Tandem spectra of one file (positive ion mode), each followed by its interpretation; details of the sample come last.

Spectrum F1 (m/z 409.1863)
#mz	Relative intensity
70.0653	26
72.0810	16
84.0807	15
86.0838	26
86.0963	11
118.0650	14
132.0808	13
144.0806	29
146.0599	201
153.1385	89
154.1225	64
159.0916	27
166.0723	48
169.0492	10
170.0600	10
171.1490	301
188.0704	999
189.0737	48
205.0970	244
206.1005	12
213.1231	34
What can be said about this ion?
The ion is C22H25N4O4+. Elutes at 0.8 min.
Chance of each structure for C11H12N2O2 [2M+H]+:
- Tryptophan, NC(Cc1c[nH]c2ccccc12)C(=O)O 30%
- other 70%

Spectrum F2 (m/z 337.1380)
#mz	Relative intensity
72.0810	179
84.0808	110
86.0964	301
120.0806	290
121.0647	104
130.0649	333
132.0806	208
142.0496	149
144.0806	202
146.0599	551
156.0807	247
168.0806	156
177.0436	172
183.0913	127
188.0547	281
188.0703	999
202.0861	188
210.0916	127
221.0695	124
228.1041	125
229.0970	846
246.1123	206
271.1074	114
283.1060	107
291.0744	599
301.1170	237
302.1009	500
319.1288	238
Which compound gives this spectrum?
Likely formula C16H20N2O6 ([M+H]+, ion C16H21N2O6+). Elutes at 0.9 min.

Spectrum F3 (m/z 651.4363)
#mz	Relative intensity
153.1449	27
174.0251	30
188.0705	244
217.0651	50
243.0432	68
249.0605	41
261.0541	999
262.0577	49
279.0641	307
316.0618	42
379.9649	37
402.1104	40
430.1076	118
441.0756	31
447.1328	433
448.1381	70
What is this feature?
Not annotated. Elutes at 0.9 min.

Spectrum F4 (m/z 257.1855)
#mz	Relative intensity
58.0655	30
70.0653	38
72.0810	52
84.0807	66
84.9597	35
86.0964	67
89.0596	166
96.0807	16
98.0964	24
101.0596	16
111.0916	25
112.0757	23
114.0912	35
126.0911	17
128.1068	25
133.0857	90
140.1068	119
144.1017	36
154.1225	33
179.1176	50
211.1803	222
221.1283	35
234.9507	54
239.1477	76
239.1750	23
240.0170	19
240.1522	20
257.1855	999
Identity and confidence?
The ion is C13H25N2O3+. This ion alone may not settle the call. Elutes at 1.0 min.

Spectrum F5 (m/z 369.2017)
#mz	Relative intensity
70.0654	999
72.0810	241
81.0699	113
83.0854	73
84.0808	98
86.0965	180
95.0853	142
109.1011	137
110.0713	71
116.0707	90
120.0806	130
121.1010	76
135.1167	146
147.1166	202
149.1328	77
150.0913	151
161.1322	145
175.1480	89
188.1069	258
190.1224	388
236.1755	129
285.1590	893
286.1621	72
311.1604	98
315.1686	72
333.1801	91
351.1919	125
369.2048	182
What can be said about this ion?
Likely formula C18H28N2O6 ([M+H]+, ion C18H29N2O6+). Elutes at 1.1 min.

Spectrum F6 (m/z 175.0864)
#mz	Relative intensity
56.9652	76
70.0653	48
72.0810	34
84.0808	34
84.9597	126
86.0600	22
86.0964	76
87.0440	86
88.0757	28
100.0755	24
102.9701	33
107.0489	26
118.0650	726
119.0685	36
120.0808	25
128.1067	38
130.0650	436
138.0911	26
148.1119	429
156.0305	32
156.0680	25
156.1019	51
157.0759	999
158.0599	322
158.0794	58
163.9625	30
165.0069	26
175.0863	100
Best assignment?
Likely formula C10H10N2O ([M+H]+, ion C10H11N2O+). Elutes at 1.1 min.
Chance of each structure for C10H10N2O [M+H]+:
- 2-amino-1-(1H-indol-3-yl)ethanone, NCC(=O)c1c[nH]c2ccccc12 33%
- other 67%

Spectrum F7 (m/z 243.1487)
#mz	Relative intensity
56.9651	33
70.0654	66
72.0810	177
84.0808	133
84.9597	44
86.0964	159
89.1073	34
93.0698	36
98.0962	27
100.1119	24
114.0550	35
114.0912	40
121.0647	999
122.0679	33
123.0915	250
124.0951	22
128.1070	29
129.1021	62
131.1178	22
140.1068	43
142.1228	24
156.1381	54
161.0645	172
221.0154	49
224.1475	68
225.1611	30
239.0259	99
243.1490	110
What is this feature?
The ion is C15H19N2O+. Elutes at 1.1 min.

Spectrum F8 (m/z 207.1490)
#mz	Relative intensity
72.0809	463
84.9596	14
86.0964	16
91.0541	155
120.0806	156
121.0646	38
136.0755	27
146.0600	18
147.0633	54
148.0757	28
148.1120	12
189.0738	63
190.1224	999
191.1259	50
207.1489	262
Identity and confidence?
The ion is C12H19N2O+. Elutes at 1.1 min.

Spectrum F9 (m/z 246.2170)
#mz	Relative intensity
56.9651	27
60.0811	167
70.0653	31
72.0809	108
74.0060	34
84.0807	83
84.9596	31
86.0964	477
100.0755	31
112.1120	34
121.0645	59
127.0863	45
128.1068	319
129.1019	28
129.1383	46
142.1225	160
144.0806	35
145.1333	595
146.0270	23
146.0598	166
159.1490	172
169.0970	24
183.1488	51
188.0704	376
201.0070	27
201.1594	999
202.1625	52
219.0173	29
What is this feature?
The ion is C12H28N3O2+. Elutes at 1.2 min.

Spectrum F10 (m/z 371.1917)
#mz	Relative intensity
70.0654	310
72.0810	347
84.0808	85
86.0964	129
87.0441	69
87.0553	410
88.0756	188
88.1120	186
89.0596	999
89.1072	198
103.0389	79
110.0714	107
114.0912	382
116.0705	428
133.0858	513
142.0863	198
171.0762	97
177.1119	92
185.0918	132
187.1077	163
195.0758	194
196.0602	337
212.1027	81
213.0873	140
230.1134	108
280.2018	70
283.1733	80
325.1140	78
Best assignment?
Likely formula C16H26N4O6 ([M+H]+, ion C16H27N4O6+). Elutes at 1.2 min.
Chance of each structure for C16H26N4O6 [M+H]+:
- CC(=O)NC(C(=O)NC(CC(N)=O)C(=O)N1CCCC1C(=O)O)C(C)C (in silico) 12%
- other 88%

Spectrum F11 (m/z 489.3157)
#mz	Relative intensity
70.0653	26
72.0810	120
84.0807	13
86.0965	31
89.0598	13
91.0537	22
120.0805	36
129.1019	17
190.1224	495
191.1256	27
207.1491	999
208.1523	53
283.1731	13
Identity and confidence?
Not annotated. Elutes at 1.2 min.

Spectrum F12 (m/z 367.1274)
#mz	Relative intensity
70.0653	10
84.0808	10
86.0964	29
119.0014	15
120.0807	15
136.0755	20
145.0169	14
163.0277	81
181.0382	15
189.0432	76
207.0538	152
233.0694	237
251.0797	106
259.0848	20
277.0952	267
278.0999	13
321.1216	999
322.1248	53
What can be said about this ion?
Unassigned. Elutes at 1.3 min.

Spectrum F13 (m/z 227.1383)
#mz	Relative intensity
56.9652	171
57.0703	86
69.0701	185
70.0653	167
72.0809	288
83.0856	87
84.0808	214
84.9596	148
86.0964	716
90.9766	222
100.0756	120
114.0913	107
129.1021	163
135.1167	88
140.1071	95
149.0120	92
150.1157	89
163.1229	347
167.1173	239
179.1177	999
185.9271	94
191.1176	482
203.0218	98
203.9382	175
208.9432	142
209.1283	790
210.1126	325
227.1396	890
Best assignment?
Ion formula probably C11H19N2O3+. Elutes at 1.3 min.

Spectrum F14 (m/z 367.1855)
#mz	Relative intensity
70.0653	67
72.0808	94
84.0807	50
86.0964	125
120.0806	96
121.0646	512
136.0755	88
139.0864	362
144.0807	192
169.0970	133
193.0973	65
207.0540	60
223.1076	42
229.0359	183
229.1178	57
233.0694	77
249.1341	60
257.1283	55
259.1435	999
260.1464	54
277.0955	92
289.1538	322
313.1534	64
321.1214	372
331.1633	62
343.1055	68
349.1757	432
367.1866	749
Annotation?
Likely formula C18H26N2O6 ([M+H]+, ion C18H27N2O6+). Elutes at 1.5 min.

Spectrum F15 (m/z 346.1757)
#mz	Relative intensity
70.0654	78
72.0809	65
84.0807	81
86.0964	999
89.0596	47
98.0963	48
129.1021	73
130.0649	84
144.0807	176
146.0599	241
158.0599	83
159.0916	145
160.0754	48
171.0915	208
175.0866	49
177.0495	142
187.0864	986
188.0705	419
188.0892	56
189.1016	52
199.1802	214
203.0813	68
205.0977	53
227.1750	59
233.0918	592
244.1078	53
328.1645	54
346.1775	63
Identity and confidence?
Likely formula C18H23N3O4 ([M+H]+, ion C18H24N3O4+). Elutes at 1.6 min.

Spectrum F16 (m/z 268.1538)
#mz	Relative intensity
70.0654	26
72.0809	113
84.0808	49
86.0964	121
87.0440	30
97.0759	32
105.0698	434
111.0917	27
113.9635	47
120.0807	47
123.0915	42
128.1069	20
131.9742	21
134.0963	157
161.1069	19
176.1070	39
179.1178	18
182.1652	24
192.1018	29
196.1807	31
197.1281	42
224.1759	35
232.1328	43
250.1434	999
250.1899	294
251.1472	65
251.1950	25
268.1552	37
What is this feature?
The ion is C14H22NO4+. Elutes at 1.6 min.

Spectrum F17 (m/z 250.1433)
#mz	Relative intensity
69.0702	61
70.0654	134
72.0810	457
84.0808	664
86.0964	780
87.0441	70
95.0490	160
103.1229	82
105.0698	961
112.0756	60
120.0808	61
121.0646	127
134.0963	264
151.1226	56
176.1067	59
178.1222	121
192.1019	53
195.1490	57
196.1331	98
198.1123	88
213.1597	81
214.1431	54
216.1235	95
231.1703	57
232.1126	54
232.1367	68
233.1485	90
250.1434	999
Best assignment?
The ion is C14H20NO3+. Elutes at 1.7 min.

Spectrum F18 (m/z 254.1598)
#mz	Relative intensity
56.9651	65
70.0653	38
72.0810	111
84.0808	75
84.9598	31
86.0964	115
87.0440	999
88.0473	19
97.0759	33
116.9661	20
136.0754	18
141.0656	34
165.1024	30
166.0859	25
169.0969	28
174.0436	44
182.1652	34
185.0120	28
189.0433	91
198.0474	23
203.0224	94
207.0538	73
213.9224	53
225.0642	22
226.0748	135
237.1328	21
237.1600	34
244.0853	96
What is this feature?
Likely formula C10H20O6 ([M+NH4]+, ion C10H24NO6+). Elutes at 1.7 min.
Chance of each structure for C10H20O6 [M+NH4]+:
- 2-[2-[2-(2-hydroxyethoxy)ethoxy]ethoxy]ethyl acetate, CC(=O)OCCOCCOCCOCCO (in silico) 16%
- 1,4,7,10,13-pentaoxacyclopentadecan-2-ol, OC1COCCOCCOCCOCCO1 4%
- other 80%

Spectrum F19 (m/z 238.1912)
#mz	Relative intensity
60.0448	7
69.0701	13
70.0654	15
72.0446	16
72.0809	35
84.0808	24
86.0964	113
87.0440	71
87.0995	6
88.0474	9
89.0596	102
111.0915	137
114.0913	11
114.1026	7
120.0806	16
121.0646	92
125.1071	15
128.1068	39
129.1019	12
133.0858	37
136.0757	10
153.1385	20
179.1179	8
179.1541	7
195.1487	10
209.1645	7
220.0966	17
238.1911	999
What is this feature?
The ion is C13H24N3O+. This ion alone may not settle the call. Elutes at 1.7 min.

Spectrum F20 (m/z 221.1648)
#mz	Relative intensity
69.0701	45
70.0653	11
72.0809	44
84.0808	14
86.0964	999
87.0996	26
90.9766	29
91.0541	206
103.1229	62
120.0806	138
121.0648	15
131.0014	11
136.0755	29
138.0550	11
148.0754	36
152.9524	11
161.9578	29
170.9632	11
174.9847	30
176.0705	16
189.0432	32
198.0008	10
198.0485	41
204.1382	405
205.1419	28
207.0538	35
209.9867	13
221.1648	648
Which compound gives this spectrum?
The ion is C13H21N2O+. Elutes at 1.7 min.

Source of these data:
Source: Homo sapiens
MS platform: Q Exactive
Study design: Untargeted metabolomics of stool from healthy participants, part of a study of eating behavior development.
Extract: ethanol-water (9:1)
Material: stool
Method: C18 RP-UHPLC, Q Exactive, positive mode
Clinical group: healthy
Data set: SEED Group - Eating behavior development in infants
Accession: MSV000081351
